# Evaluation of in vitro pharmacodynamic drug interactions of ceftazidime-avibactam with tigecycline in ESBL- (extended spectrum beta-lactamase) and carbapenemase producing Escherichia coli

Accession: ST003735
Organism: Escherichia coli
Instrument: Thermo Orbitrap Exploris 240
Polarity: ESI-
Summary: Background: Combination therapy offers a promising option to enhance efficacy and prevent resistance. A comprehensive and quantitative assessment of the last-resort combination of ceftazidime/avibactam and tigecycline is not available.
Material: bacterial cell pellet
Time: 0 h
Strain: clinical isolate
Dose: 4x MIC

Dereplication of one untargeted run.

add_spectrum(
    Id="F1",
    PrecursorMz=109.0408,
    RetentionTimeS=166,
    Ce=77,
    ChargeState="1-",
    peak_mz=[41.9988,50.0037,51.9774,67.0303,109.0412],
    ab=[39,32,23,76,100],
    ann=["CNO-","C3N-","","C3H3N2-","C5H5N2O- (precursor)"]
)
Ion C5H5N2O-, likely [M-H]- of C5H6N2O; structure open. Estimated probability 0.98.
Chance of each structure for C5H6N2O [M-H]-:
1-Acetylimidazole, CC(=O)n1ccnc1 0.36
1-(1H-imidazol-5-yl)ethenol, C=C(O)c1cnc[nH]1 0.04
N-[(Z)-2-cyanoethenyl]acetamide, CC(=O)NC=CC#N 0.04
other 0.56

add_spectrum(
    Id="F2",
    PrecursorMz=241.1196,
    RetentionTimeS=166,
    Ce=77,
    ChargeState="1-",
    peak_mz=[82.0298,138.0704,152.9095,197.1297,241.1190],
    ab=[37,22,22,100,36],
    ann=["C4H4NO-","","","C10H17N2O2-","C11H17N2O4- (precursor)"]
)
Ion C11H17N2O4-, likely [M-H]- of C11H18N2O4; structure open. Estimated probability 0.93.
Chance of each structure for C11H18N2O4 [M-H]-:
Pyroglutamylleucine, CC(C)CC(NC(=O)C1CCC(=O)N1)C(=O)O 0.37
PyroglutamylIsoleucine, CCC(C)C(NC(=O)C1CCC(=O)N1)C(=O)O 0.04
CC(C)CC1NC(=O)C(CCC(=O)O)NC1=O 0.04
other 0.55

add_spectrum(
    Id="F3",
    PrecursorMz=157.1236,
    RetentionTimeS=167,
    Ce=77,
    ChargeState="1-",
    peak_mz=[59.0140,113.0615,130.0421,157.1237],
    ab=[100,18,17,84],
    ann=["C2H3O2-","C6H9O2-","","C9H17O2- (precursor)"]
)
Ion C9H17O2-, likely [M-H]- of C9H18O2; structure open. Estimated probability 0.93.
Chance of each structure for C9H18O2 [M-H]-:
Heptyl acetate, CCCCCCCOC(C)=O 0.10
other 0.90

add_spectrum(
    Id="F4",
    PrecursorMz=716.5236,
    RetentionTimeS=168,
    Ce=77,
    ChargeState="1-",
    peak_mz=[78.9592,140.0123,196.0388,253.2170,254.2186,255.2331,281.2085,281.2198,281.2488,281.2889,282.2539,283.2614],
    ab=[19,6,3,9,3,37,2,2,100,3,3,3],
    ann=["O3P-","C2H7NO4P-","","C16H29O2-","","C16H31O2-","","","C18H33O2-","","",""]
)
Level 3: PE 16:0_18:1 | C39H76NO8P | [M-H]-.

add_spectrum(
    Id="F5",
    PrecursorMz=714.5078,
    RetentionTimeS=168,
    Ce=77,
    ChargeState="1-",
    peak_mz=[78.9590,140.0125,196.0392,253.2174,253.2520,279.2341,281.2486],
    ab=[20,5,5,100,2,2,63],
    ann=["O3P-","C2H7NO4P-","C5H11NO5P-","C16H29O2-","","","C18H33O2-"]
)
phosphatidylethanolamine; PE 16:1_18:1; C39H74NO8P; [M-H]-.
